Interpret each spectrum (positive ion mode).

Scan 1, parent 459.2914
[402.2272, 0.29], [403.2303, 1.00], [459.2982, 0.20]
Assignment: Unassigned. RT 29.5 min.

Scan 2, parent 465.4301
[95.0851, 0.29] C7H11+, [97.1008, 0.21] C7H13+, [109.1009, 0.69] C8H13+, [111.0801, 0.20] C7H11O+, [111.1167, 0.27] C8H15+, [121.1007, 0.13] C9H13+, [123.1166, 0.48] C9H15+, [137.0961, 0.13] C9H13O+, [137.1324, 0.29] C10H17+, [139.1122, 0.13] C9H15O+, [149.1325, 0.12] C11H17+, [151.1480, 0.48] C11H19+, [163.1479, 0.15] C12H19+, [165.1633, 0.11] C12H21+, [191.1789, 0.14] C14H23+, [205.1942, 0.10] C15H25+, [429.4086, 0.17] C30H53O+ (loss of 2 H2O), [447.4194, 1.00] C30H55O2+ (loss of H2O)
Assignment: Composition C30H57O3+; not identified further. Confidence 0.97. RT 30.5 min.

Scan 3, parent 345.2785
[149.0598, 0.01] C9H9O2+ (loss of C14H28), [173.0959, 0.01] C12H13O+ (loss of C11H24O), [201.1274, 0.20] C14H17O+ (loss of C9H20O), [219.1380, 0.02] C14H19O2+ (loss of C9H18), [289.0985, 0.04], [345.2785, 1.00] C23H37O2+ (precursor)
Assignment: Composition C23H37O2+; not identified further. Confidence 0.97. RT 29.3 min.

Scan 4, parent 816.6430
[97.1009, 0.07] C7H13+, [111.1164, 0.06] C8H15+, [117.0908, 0.12] C6H13O2+, [131.0703, 0.04], [133.0858, 0.88], [175.0965, 0.03], [177.1119, 0.31], [184.0733, 1.00] C5H15NO4P+, [185.0768, 0.08], [221.1389, 0.04], [341.3436, 0.06]
Assignment: Fragments are those of a phosphatidylcholine. Mass fits PC 38:1, C46H90NO8P, as [M+H]+. Only the total of carbons and double bonds is known. RT 30.4 min.

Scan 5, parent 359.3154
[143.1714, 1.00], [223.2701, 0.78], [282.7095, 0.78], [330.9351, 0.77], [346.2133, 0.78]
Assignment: Not annotated. RT 29.9 min.

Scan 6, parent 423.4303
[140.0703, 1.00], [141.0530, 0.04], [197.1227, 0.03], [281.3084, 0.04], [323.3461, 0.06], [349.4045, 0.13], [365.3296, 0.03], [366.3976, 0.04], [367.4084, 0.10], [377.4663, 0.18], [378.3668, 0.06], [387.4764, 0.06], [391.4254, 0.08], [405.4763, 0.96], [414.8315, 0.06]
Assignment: Not annotated. RT 28.4 min.

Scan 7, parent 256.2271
[95.0851, 0.76] C7H11+ (loss of C8H19NO2), [97.1008, 0.37] C7H13+ (loss of C8H17NO2), [102.0923, 0.09] C5H12NO+ (loss of C10H18O), [107.0853, 0.17] C8H11+ (loss of C7H19NO2), [109.1009, 0.55] C8H13+ (loss of C7H17NO2), [111.1162, 0.17] C8H15+ (loss of C7H15NO2), [121.1011, 0.30] C9H13+ (loss of C6H17NO2), [123.1167, 0.32] C9H15+ (loss of C6H15NO2), [125.0962, 0.10] C8H13O+ (loss of C7H17NO), [133.1012, 0.22] C10H13+ (loss of C5H17NO2), [135.1171, 0.09] C10H15+ (loss of C5H15NO2), [137.1320, 0.12] C10H17+ (loss of C5H13NO2), [139.1116, 0.19] C9H15O+ (loss of C6H15NO), [147.1165, 0.18], [151.1126, 0.10], [203.1794, 0.49] C15H23+ (loss of 2 H2O + NH3), [221.1910, 0.20], [238.2159, 1.00] C15H28NO+ (loss of H2O)
Assignment: Composition C15H30NO2+; not identified further. Confidence 0.99. RT 27.1 min.

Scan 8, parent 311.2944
[95.0852, 1.00] C7H11+, [97.1008, 0.24] C7H13+, [109.1009, 0.62] C8H13+, [111.1167, 0.08] C8H15+, [121.1008, 0.06] C9H13+ (loss of C11H26O2), [123.1168, 0.35] C9H15+ (loss of C11H24O2), [135.0439, 0.19], [135.1169, 0.05] C10H15+ (loss of C10H24O2), [137.1321, 0.14] C10H17+ (loss of C10H22O2), [142.9385, 0.05], [149.1322, 0.08] C11H17+ (loss of C9H22O2), [151.1477, 0.05] C11H19+ (loss of C9H20O2), [161.0962, 0.23], [221.2263, 0.08] C16H29+ (loss of C4H10O2), [239.2367, 0.22] C16H31O+ (loss of C4H8O), [252.2050, 0.05], [253.8907, 0.17], [311.2923, 0.35] C20H39O2+ (precursor)
Assignment: Composition C20H39O2+; not identified further. Confidence 0.91. RT 31.4 min.

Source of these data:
Organism or sample type: Homo sapiens
Acquired on: LTQ Orbitrap Velos
This injection: method: lipidomics LC-MS/MS, positive mode, HSS T3, LTQ Orbitrap Velos; material: primary lung fibroblasts; time: 24 h; treatment: mock infection (no virus)
Project: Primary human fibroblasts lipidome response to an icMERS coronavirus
